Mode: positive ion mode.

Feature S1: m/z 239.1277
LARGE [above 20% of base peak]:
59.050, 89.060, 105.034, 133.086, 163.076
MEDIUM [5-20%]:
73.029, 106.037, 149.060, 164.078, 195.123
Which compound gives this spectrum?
Ion C13H19O4+, likely [M+H]+ of C13H18O4; structure open. Estimated probability 0.96. It comes off at 0.1 min.
Candidates for C13H18O4 [M+H]+, with the chance of each: 2-[2-(2-methoxyethoxy)ethoxy]-1-phenylethanone, COCCOCCOCC(=O)c1ccccc1 0.14 | 1-(2-hydroxypropoxy)propan-2-yl benzoate, CC(O)COCC(C)OC(=O)c1ccccc1 0.09 | other 0.77
Peaks: 163.076: C10H11O2+ | 149.060: C9H9O2+ | 133.086: C6H13O3+ | 105.034: C7H5O+ | 89.060: C4H9O2+ | 73.029: C3H5O2+ | 59.050: C3H7O+

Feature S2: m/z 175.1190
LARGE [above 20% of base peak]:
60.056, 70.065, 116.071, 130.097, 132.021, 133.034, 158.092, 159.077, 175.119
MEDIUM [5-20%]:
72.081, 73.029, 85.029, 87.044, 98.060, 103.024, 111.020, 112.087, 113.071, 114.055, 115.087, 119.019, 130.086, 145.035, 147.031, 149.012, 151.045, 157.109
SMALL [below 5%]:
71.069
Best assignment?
C6H14N4O2, [M+H]+: Arginine or an isomer (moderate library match). N=C(N)NCCCC(N)C(=O)O. It comes off at 0.3 min.
Peaks: 175.119: C6H15N4O2+ precursor | 158.092: C6H12N3O2+ | 157.109: C6H13N4O+ | 130.097: C5H12N3O+ | 116.071: C5H10NO2+ | 115.087: C5H11N2O+ | 113.071: C5H9N2O+ | 112.087: C5H10N3+ | 72.081: C4H10N+ | 70.065: C4H8N+

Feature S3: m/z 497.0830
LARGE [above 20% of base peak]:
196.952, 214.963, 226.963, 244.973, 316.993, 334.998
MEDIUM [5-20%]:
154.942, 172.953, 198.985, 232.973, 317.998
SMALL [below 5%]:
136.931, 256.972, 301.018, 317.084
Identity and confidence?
Unknown. It comes off at 0.3 min.

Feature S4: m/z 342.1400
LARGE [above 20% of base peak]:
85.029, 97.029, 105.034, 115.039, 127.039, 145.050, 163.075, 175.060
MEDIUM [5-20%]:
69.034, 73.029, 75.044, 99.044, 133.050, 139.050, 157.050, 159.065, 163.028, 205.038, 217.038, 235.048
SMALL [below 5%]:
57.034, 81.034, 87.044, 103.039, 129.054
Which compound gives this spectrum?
Ion C12H24NO10+, likely [M+NH4]+ of C12H20O10; structure open. Estimated probability 0.95. It comes off at 0.3 min.
Peaks: 175.060: C7H11O5+ | 163.075: C10H11O2+ | 159.065: C7H11O4+ | 157.050: C7H9O4+ | 145.050: C6H9O4+ | 133.050: C5H9O4+ | 127.039: C6H7O3+ | 115.039: C5H7O3+ | 105.034: C7H5O+ | 99.044: C5H7O2+ | 97.029: C5H5O2+ | 85.029: C4H5O2+ | 81.034: C5H5O+ | 75.044: C3H7O2+ | 73.029: C3H5O2+ | 69.034: C4H5O+ | 57.034: C3H5O+

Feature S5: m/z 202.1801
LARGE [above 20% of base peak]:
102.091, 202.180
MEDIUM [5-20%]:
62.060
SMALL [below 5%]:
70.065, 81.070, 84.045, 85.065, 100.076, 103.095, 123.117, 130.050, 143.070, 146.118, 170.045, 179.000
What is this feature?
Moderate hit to 4-Hydroxy-1-(2-hydroxyethyl)-2,2,6,6-tetramethylpiperidine, C1(O)CC(C)(C)N(CCO)C(C)(C)C1; C11H23NO2 as [M+H]+. The formula is firmer than the structure. It comes off at 0.4 min.
Peaks: 202.180: C11H24NO2+ precursor | 146.118: C7H16NO2+ | 123.117: C9H15+ | 102.091: C5H12NO+ | 85.065: C5H9O+ | 81.070: C6H9+ | 62.060: C2H8NO+

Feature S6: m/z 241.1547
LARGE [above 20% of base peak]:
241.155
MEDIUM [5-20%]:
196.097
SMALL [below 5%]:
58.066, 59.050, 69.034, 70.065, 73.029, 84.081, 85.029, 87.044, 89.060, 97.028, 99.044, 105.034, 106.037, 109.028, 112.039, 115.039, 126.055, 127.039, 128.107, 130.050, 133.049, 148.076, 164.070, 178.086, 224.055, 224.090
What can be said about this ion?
Tentative composition C12H21N2O3+. Estimated probability 0.78. It comes off at 0.4 min.
Peaks: 241.155: C12H21N2O3+ precursor | 196.097: C10H14NO3+ | 178.086: C10H12NO2+ | 164.070: C9H10NO2+ | 148.076: C9H10NO+ | 130.050: C5H8NO3+ | 128.107: C7H14NO+ | 127.039: C6H7O3+ | 126.055: C6H8NO2+ | 115.039: C5H7O3+ | 112.039: C5H6NO2+ | 109.028: C6H5O2+ | 105.034: C7H5O+ | 99.044: C5H7O2+ | 97.028: C5H5O2+ | 87.044: C4H7O2+ | 85.029: C4H5O2+ | 84.081: C5H10N+ | 73.029: C3H5O2+ | 70.065: C4H8N+ | 69.034: C4H5O+ | 59.050: C3H7O+ | 58.066: C3H8N+

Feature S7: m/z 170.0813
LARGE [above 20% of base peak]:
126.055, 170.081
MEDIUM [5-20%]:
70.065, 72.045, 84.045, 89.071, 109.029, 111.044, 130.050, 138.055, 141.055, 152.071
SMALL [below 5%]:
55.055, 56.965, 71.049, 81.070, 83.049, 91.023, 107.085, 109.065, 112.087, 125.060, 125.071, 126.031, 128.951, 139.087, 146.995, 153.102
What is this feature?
Composition C8H12NO3+; not identified further. Estimated probability 0.99. It comes off at 0.4 min.
Candidates for C8H12NO3 [M+H]+, with the chance of each: 1-(2-hydroxyethyl)-2-methylpyridin-1-ium-3,4-diol, Cc1c(O)c(O)cc[n+]1CCO 0.10 | other 0.90
Peaks: 170.081: C8H12NO3+ precursor | 152.071: C8H10NO2+ | 141.055: C7H9O3+ | 138.055: C7H8NO2+ | 130.050: C5H8NO3+ | 126.055: C6H8NO2+ | 126.031: C6H6O3+• | 125.060: C7H9O2+ | 111.044: C6H7O2+ | 109.065: C7H9O+ | 109.029: C6H5O2+ | 84.045: C4H6NO+ | 83.049: C5H7O+ | 81.070: C6H9+ | 72.045: C3H6NO+ | 71.049: C4H7O+ | 70.065: C4H8N+ | 55.055: C4H7+

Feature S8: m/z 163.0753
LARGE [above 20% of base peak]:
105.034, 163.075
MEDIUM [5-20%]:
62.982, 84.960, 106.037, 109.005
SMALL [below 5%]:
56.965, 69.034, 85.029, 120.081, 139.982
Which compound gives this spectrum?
Ion C10H11O2+, likely [M+H]+ of C10H10O2; structure open. Estimated probability 0.96. It comes off at 0.4 min.
Candidates, with the chance of each: CC(C)C(=O)c1ccc(O)c(O)c1 as [M+H-H2O]+ 0.15 | Allyl benzoate, C=CCOC(=O)c1ccccc1 as [M+H]+ 0.08 | Benzoylacetone, CC(=O)CC(=O)c1ccccc1 as [M+H]+ 0.06 | other 0.71
Peaks: 163.075: C10H11O2+ precursor | 105.034: C7H5O+ | 85.029: C4H5O2+

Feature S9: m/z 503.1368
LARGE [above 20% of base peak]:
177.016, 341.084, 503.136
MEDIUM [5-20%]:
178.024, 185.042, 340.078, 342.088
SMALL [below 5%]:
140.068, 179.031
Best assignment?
Ion C19H28NaO14+, likely [M+Na]+ of C19H28O14; structure open. Estimated probability 0.99. It comes off at 0.5 min.
Candidates for C19H28O14 [M+Na]+, with the chance of each: COc1cc(O)cc(OC2OC(CO)C(O)C(O)C2O)c1OC1OC(CO)C(O)C(O)C1O (in silico) 0.11 | COc1c(OC2OC(CO)C(O)C(O)C2O)ccc(OC2OC(CO)C(O)C(O)C2O)c1O (in silico) 0.04 | COc1cc(OC2OC(CO)C(O)C(O)C2O)cc(O)c1OC1OC(CO)C(O)C(O)C1O (in silico) 0.04 | other 0.81
Peaks: 503.136: C19H28NaO14+ precursor | 341.084: C13H18NaO9+ | 340.078: C13H17NaO9+• | 185.042: C6H10NaO5+ | 178.024: C7H7NaO4+• | 177.016: C7H6NaO4+

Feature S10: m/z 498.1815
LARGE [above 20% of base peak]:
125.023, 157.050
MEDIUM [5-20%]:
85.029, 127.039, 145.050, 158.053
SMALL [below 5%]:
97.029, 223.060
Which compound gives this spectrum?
Level 3: related to the [M+NH4]+ ion of Orcinol gentiobioside, Cc1cc(O)cc(OC2OC(COC3OC(CO)C(O)C(O)C3O)C(O)C(O)C2O)c1, with +O2 (+31.9898 Da). Formula C19H28O14, [M+NH4]+. The scaffold is a hypothesis. It comes off at 0.5 min.
Peaks: 223.060: C11H11O5+ | 157.050: C7H9O4+ | 145.050: C6H9O4+ | 127.039: C6H7O3+ | 85.029: C4H5O2+

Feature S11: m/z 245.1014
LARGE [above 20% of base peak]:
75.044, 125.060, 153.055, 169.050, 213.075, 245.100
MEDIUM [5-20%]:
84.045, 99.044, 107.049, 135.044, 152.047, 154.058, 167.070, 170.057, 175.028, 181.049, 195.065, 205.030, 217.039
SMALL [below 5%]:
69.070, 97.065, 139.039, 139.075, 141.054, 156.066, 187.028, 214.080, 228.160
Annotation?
Ion C11H17O6+, likely [M+H]+ of C11H16O6; structure open. Estimated probability 0.94. It comes off at 0.5 min.
Peaks: 245.100: C11H17O6+ precursor | 213.075: C10H13O5+ | 195.065: C10H11O4+ | 181.049: C9H9O4+ | 169.050: C8H9O4+ | 167.070: C9H11O3+ | 153.055: C8H9O3+ | 152.047: C8H8O3+• | 141.054: C7H9O3+ | 139.075: C8H11O2+ | 139.039: C7H7O3+ | 135.044: C8H7O2+ | 125.060: C7H9O2+ | 107.049: C7H7O+ | 99.044: C5H7O2+ | 75.044: C3H7O2+ | 69.070: C5H9+

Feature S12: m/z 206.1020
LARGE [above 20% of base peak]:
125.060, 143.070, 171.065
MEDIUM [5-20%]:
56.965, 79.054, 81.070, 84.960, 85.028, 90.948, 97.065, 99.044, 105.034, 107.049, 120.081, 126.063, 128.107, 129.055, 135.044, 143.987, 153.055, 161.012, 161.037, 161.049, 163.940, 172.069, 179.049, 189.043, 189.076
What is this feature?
Ion C8H16NO5+, likely [M+NH4]+ of C8H12O5; structure open. Estimated probability 0.96. It comes off at 0.5 min.
Peaks: 189.076: C8H13O5+ | 171.065: C8H11O4+ | 153.055: C8H9O3+ | 143.070: C7H11O3+ | 135.044: C8H7O2+ | 129.055: C6H9O3+ | 125.060: C7H9O2+ | 107.049: C7H7O+ | 105.034: C7H5O+ | 99.044: C5H7O2+ | 97.065: C6H9O+ | 85.028: C4H5O2+ | 81.070: C6H9+ | 79.054: C6H7+

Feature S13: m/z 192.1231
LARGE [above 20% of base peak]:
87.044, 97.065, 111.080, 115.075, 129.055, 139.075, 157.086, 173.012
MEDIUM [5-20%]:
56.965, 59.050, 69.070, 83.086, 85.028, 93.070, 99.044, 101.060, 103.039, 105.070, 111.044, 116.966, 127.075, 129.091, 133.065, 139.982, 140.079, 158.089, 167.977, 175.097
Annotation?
Ion C8H18NO4+, likely [M+NH4]+ of C8H14O4; structure open. Estimated probability 0.98. It comes off at 0.5 min.
Peaks: 175.097: C8H15O4+ | 157.086: C8H13O3+ | 139.075: C8H11O2+ | 129.091: C7H13O2+ | 129.055: C6H9O3+ | 127.075: C7H11O2+ | 115.075: C6H11O2+ | 111.080: C7H11O+ | 111.044: C6H7O2+ | 103.039: C4H7O3+ | 101.060: C5H9O2+ | 99.044: C5H7O2+ | 97.065: C6H9O+ | 93.070: C7H9+ | 87.044: C4H7O2+ | 85.028: C4H5O2+ | 83.086: C6H11+ | 69.070: C5H9+ | 59.050: C3H7O+

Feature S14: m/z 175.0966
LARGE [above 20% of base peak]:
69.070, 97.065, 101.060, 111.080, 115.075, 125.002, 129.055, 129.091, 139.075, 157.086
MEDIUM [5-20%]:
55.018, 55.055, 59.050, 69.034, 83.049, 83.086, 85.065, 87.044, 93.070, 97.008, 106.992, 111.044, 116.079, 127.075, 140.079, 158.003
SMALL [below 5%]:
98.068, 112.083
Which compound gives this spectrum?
Composition C8H15O4+; not identified further. Estimated probability 1.00. It comes off at 0.6 min.
Peaks: 157.086: C8H13O3+ | 139.075: C8H11O2+ | 129.091: C7H13O2+ | 129.055: C6H9O3+ | 127.075: C7H11O2+ | 115.075: C6H11O2+ | 111.080: C7H11O+ | 111.044: C6H7O2+ | 101.060: C5H9O2+ | 97.065: C6H9O+ | 93.070: C7H9+ | 87.044: C4H7O2+ | 85.065: C5H9O+ | 83.086: C6H11+ | 83.049: C5H7O+ | 69.070: C5H9+ | 69.034: C4H5O+ | 59.050: C3H7O+ | 55.055: C4H7+ | 55.018: C3H3O+

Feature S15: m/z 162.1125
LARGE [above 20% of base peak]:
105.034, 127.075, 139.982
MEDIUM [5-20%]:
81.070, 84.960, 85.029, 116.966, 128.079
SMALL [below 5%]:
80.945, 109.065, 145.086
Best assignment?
Ion C7H16NO3+, likely [M+NH4]+ of C7H12O3; structure open. Estimated probability 0.95. It comes off at 0.7 min.
Peaks: 145.086: C7H13O3+ | 127.075: C7H11O2+ | 85.029: C4H5O2+ | 81.070: C6H9+

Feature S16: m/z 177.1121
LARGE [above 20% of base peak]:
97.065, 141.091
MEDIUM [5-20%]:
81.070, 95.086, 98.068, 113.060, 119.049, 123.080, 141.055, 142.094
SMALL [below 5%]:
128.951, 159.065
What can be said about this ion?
Ion C8H17O4+, likely [M+H]+ of C8H16O4; structure open. Estimated probability 0.96. It comes off at 0.7 min.
Candidates for C8H16O4 [M+H]+, with the chance of each: CC(O)C1(O)CCC(O)OC1C (in silico) 0.18 | 2,3-Dihydropyrenophorolic acid, CC(O)CCC(O)CCC(=O)O 0.04 | other 0.78
Peaks: 141.091: C8H13O2+ | 123.080: C8H11O+ | 113.060: C6H9O2+ | 97.065: C6H9O+ | 95.086: C7H11+ | 81.070: C6H9+

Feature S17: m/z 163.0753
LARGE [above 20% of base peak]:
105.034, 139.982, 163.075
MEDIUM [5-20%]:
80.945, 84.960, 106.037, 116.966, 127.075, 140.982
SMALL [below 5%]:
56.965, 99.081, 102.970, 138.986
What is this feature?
Composition C10H11O2+; not identified further. Estimated probability 1.00. It comes off at 0.8 min.
Candidates, with the chance of each: Benzoylacetone, CC(=O)CC(=O)c1ccccc1 as [M+H]+ 0.30 | 2-hydroxypropyl benzoate, CC(O)COC(=O)c1ccccc1 as [M+H-H2O]+ 0.04 | other 0.66
Peaks: 163.075: C10H11O2+ precursor | 105.034: C7H5O+

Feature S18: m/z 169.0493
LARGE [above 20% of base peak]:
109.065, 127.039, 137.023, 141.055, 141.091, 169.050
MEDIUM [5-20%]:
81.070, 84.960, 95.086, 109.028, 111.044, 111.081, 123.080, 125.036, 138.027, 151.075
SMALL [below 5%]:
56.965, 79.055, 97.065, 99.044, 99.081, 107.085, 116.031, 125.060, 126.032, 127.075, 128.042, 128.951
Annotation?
Ion C8H9O4+, likely [M+H]+ of C8H8O4; structure open. Estimated probability 0.94. It comes off at 0.9 min.
Peaks: 169.050: C8H9O4+ precursor | 141.055: C7H9O3+ | 137.023: C7H5O3+ | 127.039: C6H7O3+ | 111.044: C6H7O2+ | 109.028: C6H5O2+ | 99.044: C5H7O2+ | 97.065: C6H9O+ | 81.070: C6H9+

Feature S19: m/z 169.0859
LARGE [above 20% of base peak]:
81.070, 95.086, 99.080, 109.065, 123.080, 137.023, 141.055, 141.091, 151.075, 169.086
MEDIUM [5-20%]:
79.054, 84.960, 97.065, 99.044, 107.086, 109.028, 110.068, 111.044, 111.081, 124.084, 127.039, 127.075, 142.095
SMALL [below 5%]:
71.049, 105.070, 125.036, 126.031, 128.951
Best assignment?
Composition C9H13O3+; not identified further. Estimated probability 1.00. It comes off at 0.9 min.
Peaks: 169.086: C9H13O3+ precursor | 151.075: C9H11O2+ | 141.091: C8H13O2+ | 141.055: C7H9O3+ | 127.075: C7H11O2+ | 127.039: C6H7O3+ | 123.080: C8H11O+ | 111.081: C7H11O+ | 111.044: C6H7O2+ | 109.065: C7H9O+ | 109.028: C6H5O2+ | 107.086: C8H11+ | 105.070: C8H9+ | 99.080: C6H11O+ | 99.044: C5H7O2+ | 97.065: C6H9O+ | 95.086: C7H11+ | 81.070: C6H9+ | 79.054: C6H7+ | 71.049: C4H7O+

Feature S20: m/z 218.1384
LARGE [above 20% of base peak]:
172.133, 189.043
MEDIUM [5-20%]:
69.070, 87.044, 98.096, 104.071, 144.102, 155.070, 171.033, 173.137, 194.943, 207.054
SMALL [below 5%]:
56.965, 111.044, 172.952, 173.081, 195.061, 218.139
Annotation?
Composition C10H20NO4+; not identified further. Estimated probability 1.00. It comes off at 0.9 min.
Peaks: 218.139: C10H20NO4+ precursor | 172.133: C9H18NO2+ | 155.070: C8H11O3+ | 144.102: C7H14NO2+ | 104.071: C4H10NO2+ | 98.096: C6H12N+ | 87.044: C4H7O2+ | 69.070: C5H9+

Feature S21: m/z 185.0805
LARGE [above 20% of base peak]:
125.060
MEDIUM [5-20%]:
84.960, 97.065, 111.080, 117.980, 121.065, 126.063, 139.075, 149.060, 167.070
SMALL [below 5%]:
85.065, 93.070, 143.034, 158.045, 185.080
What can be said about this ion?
Composition C9H13O4+; not identified further. Estimated probability 1.00. It comes off at 0.9 min.
Peaks: 185.080: C9H13O4+ precursor | 167.070: C9H11O3+ | 149.060: C9H9O2+ | 143.034: C6H7O4+ | 139.075: C8H11O2+ | 125.060: C7H9O2+ | 121.065: C8H9O+ | 111.080: C7H11O+ | 97.065: C6H9O+

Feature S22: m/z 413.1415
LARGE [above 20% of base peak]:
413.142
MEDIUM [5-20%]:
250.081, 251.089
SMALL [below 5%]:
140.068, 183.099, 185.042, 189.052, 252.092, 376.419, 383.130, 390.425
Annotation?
Ion C17H26NaO10+, likely [M+Na]+ of C17H26O10; structure open. Estimated probability 0.99. It comes off at 1.0 min.
Candidates for C17H26O10 [M+Na]+, with the chance of each: COc1cc(CC(O)CO)cc(OC)c1OC1OC(CO)C(O)C(O)C1O 0.48 | other 0.52
Peaks: 413.142: C17H26NaO10+ precursor | 251.089: C11H16NaO5+ | 250.081: C11H15NaO5+• | 189.052: C9H10NaO3+ | 185.042: C6H10NaO5+ | 183.099: C8H16NaO3+

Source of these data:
Organism: Homo sapiens
Mass spectrometer: Q Exactive
Time: day 1
Material: arm skin swab
Method: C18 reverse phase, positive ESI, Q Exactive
Extract: ethanol-water (9:1)
Tags: SEED, untargeted metabolomics, fecal
